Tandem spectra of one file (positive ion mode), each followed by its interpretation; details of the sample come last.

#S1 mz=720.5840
184.072 19
361.280 1
579.506 3
579.534 18 C37H71O4+
605.532 2
605.551 3 C39H73O4+
623.459 1
632.390 1
662.399 1
698.437 1
718.271 1
720.577 100
Identity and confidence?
[M+H]+ of PC O-32:0, C40H82NO7P (rule-based lipid annotation). Retention time: 497 s.

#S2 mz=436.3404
57.075 1
71.090 2
84.084 2
88.117 3
149.025 60 C8H5O3+
167.029 6
167.039 2
279.162 13
353.228 9
391.276 43
391.286 23 C24H39O4+ (loss of C2H7N)
419.321 8
436.341 100 C26H46NO4+ (precursor)
Annotation?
C26H46NO4+; most likely C26H42O4 as [M+NH4]+. No structure assigned. Retention time: 547 s.

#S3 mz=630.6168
250.252 3 C17H32N+
252.268 1
262.253 37 C18H32N+
264.268 11 C18H34N+
280.264 5 C18H34NO+
282.278 2 C18H36NO+
368.390 1
600.600 2
612.602 9
628.611 1
630.615 100
What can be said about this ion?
The ion is C42H80NO2+. Likely class: Fatty Acyls. Retention time: 509 s.

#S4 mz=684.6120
57.073 1
184.076 1
211.207 1
239.238 2
267.278 1
383.315 13 C23H43O4+
397.328 1
411.346 35 C25H47O4+
439.377 27 C27H51O4+
467.407 46 C29H55O4+
469.278 1
495.437 8
495.474 1
523.470 20 C33H63O4+
551.500 20 C35H67O4+
565.529 1
569.407 2
579.520 4
649.605 1
666.413 1
666.612 1
684.612 100 C41H82NO6+ (precursor)
What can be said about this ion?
Lipid: TG 38:0 (C41H78O6, [M+NH4]+). Retention time: 548 s.

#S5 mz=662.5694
119.087 1
131.087 1
133.103 1
171.117 1
185.132 1
189.164 2
203.180 6 C15H23+
259.242 2
267.269 1
269.225 11 C20H29+
285.280 2
287.237 18 C20H31O+
341.305 100 C21H41O3+
361.273 19 C23H37O3+
627.532 35 C41H71O4+ (loss of H2O + NH3)
645.542 37 C41H73O5+ (loss of NH3)
662.569 69 C41H76NO5+ (precursor)
Which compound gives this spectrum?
DG 18:0_20:4, C41H72O5, [M+NH4]+; diacylglycerol by its class-specific fragments. Retention time: 485 s.

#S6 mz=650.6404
252.268 5 C17H34N+
264.268 50 C18H34N+
282.278 9 C18H36NO+
368.388 2
602.616 4
614.619 15
632.629 100
650.641 22 C42H84NO3+ (precursor)
Annotation?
[M+H]+ of Cer 18:1;O2/24:0, C42H83NO3 (rule-based lipid annotation). Retention time: 527 s.

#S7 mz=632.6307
252.268 5 C17H34N+
264.268 54 C18H34N+
282.280 8 C18H36NO+
368.388 2
602.621 4 C41H80NO+ (loss of CH2O)
614.620 14 C42H80NO+ (loss of H2O)
630.615 1
632.629 100 C42H82NO2+ (precursor)
Annotation?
The ion is C42H82NO2+. Retention time: 529 s.

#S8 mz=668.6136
313.274 2
339.286 25
341.307 2
367.325 3
369.337 32 C23H45O3+
395.349 3
423.381 1
631.563 1
633.577 100
651.591 6 C41H79O5+ (loss of NH3)
668.617 36 C41H82NO5+ (precursor)
What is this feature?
Lipid: DG 18:1_20:0 (C41H78O5, [M+NH4]+). Retention time: 533 s.

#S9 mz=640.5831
265.254 1
313.275 3
339.289 42 C21H39O3+
341.305 42 C21H41O3+
367.320 3
605.548 100 C39H73O4+ (loss of H2O + NH3)
623.561 7 C39H75O5+ (loss of NH3)
640.585 32 C39H78NO5+ (precursor)
What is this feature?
Fragments are those of a diacylglycerol. Mass fits DG 18:0_18:1, C39H74O5, as [M+NH4]+. Retention time: 506 s.

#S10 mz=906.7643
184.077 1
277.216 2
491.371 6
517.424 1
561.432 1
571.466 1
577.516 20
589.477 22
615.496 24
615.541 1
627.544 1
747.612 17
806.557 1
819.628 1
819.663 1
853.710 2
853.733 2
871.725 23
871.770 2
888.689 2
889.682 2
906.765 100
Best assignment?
No confident match or formula. Retention time: 525 s.

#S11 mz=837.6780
654.612 14
778.604 26 C44H86NNaO6P+ (loss of C3H9N)
835.003 1
837.675 100 C47H95N2NaO6P+ (precursor)
What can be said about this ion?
Lipid SM 42:1;O2 (C47H95N2O6P, [M+Na]+); chains and positions are not fixed. Retention time: 499 s.

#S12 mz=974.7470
184.071 2
252.260 1
264.270 9 C18H34N+
264.299 1
282.279 4 C18H36NO+
551.529 2
602.619 2
614.621 7 C42H80NO+
630.597 1
632.631 56 C42H82NO2+
650.640 8
794.659 1
897.636 3
914.618 4
914.693 3
916.612 1
916.677 22
956.727 61
957.557 1
966.097 1
971.529 1
974.742 100 C54H104NO13+ (precursor)
What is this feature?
Tentative: Hex2Cer 18:1;O2/24:0 (C54H103NO13, [M+H]+). Retention time: 488 s.

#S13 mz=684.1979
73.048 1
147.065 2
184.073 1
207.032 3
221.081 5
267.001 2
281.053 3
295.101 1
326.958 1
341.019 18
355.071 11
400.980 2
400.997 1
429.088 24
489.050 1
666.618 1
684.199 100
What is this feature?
Unassigned. Retention time: 487 s.

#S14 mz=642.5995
313.272 18 C19H37O3+
341.304 18 C21H41O3+
369.334 19 C23H45O3+
607.563 100 C39H75O4+ (loss of H2O + NH3)
625.569 3
642.597 20 C39H80NO5+ (precursor)
Best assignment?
Ion formula probably C39H80NO5+. Retention time: 529 s.

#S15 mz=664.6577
252.268 3
264.268 38 C18H34N+
278.284 3
282.279 6 C18H36NO+
382.404 1
616.640 3
628.636 12 C43H82NO+ (loss of 2 H2O)
646.647 100 C43H84NO2+ (loss of H2O)
664.656 24 C43H86NO3+ (precursor)
Which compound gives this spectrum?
Fragments are those of a ceramide. Mass fits Cer 18:1;O2/25:0, C43H85NO3, as [M+H]+. Double-bond positions are not determined. Retention time: 545 s.

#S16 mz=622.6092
236.236 5 C16H30N+
252.267 4 C17H34N+
264.268 48 C18H34N+
282.280 7 C18H36NO+
337.271 1
340.358 2
574.594 3
586.588 11
604.599 100 C40H78NO2+ (loss of H2O)
622.608 29 C40H80NO3+ (precursor)
What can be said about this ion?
ceramide; Cer 18:1;O2/22:0; C40H79NO3; [M+H]+. Retention time: 509 s.

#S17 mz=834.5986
124.999 1 C2H6O4P+
184.073 19
185.076 1
547.466 1
573.477 1
575.496 1
601.522 1
649.516 1
747.610 1
805.101 1
817.689 1
831.978 1
834.596 100 C48H85NO8P+ (precursor)
Best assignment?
phosphatidylcholine; PC 40:6; C48H84NO8P; [M+H]+. Retention time: 546 s.

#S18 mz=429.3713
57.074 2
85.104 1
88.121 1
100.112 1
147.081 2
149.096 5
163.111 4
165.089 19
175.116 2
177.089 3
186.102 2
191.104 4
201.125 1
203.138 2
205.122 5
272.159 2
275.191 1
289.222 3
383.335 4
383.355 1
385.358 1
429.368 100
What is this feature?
No confident match or formula. Retention time: 545 s.

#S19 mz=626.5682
95.087 1
251.232 1
265.244 2
313.278 6
325.263 1
325.282 2
325.290 2
327.287 12 C20H39O3+
339.291 18 C21H39O3+
341.299 3
341.314 3
353.304 7 C22H41O3+
355.327 1
371.131 2
591.533 100 C38H71O4+ (loss of H2O + NH3)
591.592 1
609.550 3
626.566 21 C38H76NO5+ (precursor)
What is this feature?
C38H76NO5+; most likely C38H72O5 as [M+NH4]+. No structure assigned. Retention time: 494 s.

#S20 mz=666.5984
263.237 2
264.269 2
291.268 1
311.295 1
313.273 1
337.274 27 C21H37O3+
339.288 2
341.305 15 C21H41O3+
365.304 15 C23H41O3+
367.322 2
369.336 33 C23H45O3+
393.341 1
551.503 3
630.616 3
631.563 100 C41H75O4+ (loss of H2O + NH3)
648.627 9
649.576 6 C41H77O5+ (loss of NH3)
666.600 60 C41H80NO5+ (precursor)
What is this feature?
DG 38:2, C41H76O5, [M+NH4]+; diacylglycerol by its class-specific fragments. Retention time: 512 s.

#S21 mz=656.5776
95.086 2
123.118 3 C9H15+
309.044 8
355.285 7 C21H39O4+
369.298 5 C22H41O4+
383.313 48
411.340 14
411.370 4
439.379 59 C27H51O4+
439.412 2
467.393 3
467.410 7 C29H55O4+
495.438 26 C31H59O4+
523.467 4
551.497 15
579.555 2
591.348 3
591.372 12
621.413 5
621.571 5
638.638 2
656.576 100 C39H78NO6+ (precursor)
What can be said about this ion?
triacylglycerol; TG 36:0; C39H74O6; [M+NH4]+. Retention time: 524 s.

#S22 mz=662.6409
184.074 2
250.256 3
262.253 37 C18H32N+
264.266 2
276.266 1
280.262 5 C18H34NO+
382.408 1
614.625 1
626.619 10
644.632 100 C43H82NO2+ (loss of H2O)
662.642 35 C43H84NO3+ (precursor)
Annotation?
C43H84NO3+; most likely C43H83NO3 as [M+H]+. No structure assigned. Retention time: 529 s.

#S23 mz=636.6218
184.073 5
250.252 3
252.270 4
264.268 38 C18H34N+
278.283 1
282.279 5 C18H36NO+
496.328 1
588.609 2
600.605 10 C41H78NO+ (loss of 2 H2O)
618.367 1
618.614 100 C41H80NO2+ (loss of H2O)
636.629 22 C41H82NO3+ (precursor)
Identity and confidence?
Head-group and chain ions give ceramide: Cer 18:1;O2/23:0, C41H81NO3, [M+H]+. Retention time: 514 s.

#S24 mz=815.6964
86.098 1
125.000 4 C2H6O4P+
166.063 1
184.073 35
184.858 2
184.963 2
185.066 2
185.168 2
264.268 1
614.619 1
738.610 1
797.684 11 C47H94N2O5P+ (loss of H2O)
813.093 5
815.693 100 C47H96N2O6P+ (precursor)
Which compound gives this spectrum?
Fragments are those of a sphingomyelin. Mass fits SM 42:1;O2, C47H95N2O6P, as [M+H]+. Sum composition; the individual chains are not resolved. Retention time: 502 s.

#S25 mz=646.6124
250.253 5 C17H32N+
252.269 1
262.253 46 C18H32N+
264.269 12 C18H34N+
280.264 8 C18H34NO+
282.280 2
313.252 1
387.290 3
598.588 4
610.590 16 C42H76NO+ (loss of 2 H2O)
611.536 3
628.599 100 C42H78NO2+ (loss of H2O)
629.547 8
646.609 27 C42H80NO3+ (precursor)
Identity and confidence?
C42H80NO3+; most likely C42H79NO3 as [M+H]+. No structure assigned. Retention time: 484 s.

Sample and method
Species: Mus musculus
Study design: Lipidomics of plasma, kidney, sciatic nerve and retina from control (db/m) and diabetic (db/db) mice. The study compares diabetic with control animals within each tissue to look at microvascular complications.
Sample metadata: genotype: db/db; material: kidney; enos background: +/+; health: diabetic
Data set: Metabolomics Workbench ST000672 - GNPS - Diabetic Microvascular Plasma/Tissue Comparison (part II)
